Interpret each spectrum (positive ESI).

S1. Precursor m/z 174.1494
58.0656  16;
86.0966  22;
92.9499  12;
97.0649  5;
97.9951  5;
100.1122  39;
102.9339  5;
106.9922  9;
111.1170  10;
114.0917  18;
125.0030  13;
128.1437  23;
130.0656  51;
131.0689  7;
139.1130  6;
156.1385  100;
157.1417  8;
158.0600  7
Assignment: Ion formula C9H20NO2+; adduct and structure open. Confidence 0.99. Retention 148 s.
Fragment ions: 156.1385 C9H18NO+ | 139.1130 C9H15O+ | 128.1437 C8H18N+ | 114.0917 C6H12NO+ | 111.1170 C8H15+ | 100.1122 C6H14N+ | 97.0649 C6H9O+ | 86.0966 C5H12N+ | 58.0656 C3H8N+

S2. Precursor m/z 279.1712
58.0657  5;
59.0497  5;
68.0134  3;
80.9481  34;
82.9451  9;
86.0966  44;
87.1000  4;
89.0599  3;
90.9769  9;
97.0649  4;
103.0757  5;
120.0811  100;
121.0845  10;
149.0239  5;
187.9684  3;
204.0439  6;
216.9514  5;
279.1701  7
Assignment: Likely formula C15H22N2O3 ([M+H]+, ion C15H23N2O3+). Class: Carboxylic acids and derivatives. Confidence 0.96. Retention 157 s.
Fragment ions: 279.1701 C15H23N2O3+ (precursor) | 149.0239 C8H5O3+ | 120.0811 C8H10N+ | 103.0757 C5H11O2+ | 86.0966 C5H12N+ | 59.0497 C3H7O+ | 58.0657 C3H8N+

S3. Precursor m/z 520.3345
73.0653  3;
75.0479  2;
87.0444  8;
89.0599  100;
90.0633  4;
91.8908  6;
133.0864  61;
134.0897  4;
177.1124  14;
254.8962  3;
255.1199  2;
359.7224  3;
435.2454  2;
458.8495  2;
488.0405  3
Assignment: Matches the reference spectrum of undecaethylene glycol. Formula C22H46O12, ion [M+NH4]+, structure OCCOCCOCCOCCOCCOCCOCCOCCOCCOCCOCCO. Compound class: Organic oxygen compounds > Organooxygen compounds. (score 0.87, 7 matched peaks). Retention 161 s.
Fragment ions: 177.1124 C8H17O4+ (*CCOCCOCCOCCO) | 133.0864 C6H13O3+ (*CCOCCOCCO) | 89.0599 C4H9O2+ (*CCOCCO) | 87.0444 C4H7O2+ | 73.0653 C4H9O+

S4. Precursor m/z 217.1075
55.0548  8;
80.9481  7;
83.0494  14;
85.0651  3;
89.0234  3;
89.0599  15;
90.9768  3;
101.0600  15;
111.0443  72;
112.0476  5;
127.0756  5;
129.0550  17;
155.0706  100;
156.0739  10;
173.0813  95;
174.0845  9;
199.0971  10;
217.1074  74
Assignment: Ion formula C10H17O5+; adduct and structure open. Confidence 0.99. Retention 163 s.
Fragment ions: 217.1074 C10H17O5+ (precursor) | 199.0971 C10H15O4+ | 173.0813 C8H13O4+ | 155.0706 C8H11O3+ | 129.0550 C6H9O3+ | 127.0756 C7H11O2+ | 111.0443 C6H7O2+ | 101.0600 C5H9O2+ | 89.0599 C4H9O2+ | 83.0494 C5H7O+ | 55.0548 C4H7+

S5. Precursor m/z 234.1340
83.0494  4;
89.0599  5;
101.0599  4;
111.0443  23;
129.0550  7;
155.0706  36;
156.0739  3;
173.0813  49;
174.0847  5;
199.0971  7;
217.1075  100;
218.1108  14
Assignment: Ion formula C10H20NO5+; adduct and structure open. Confidence 1.00. Retention 163 s.
Fragment ions: 217.1075 C10H17O5+ | 199.0971 C10H15O4+ | 173.0813 C8H13O4+ | 155.0706 C8H11O3+ | 129.0550 C6H9O3+ | 111.0443 C6H7O2+ | 101.0599 C5H9O2+ | 89.0599 C4H9O2+

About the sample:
Source: Homo sapiens
Mass spectrometer: Q Exactive
Material: serum
Project: U19 T1000 Serum Untargeted Metabolomics
Keywords: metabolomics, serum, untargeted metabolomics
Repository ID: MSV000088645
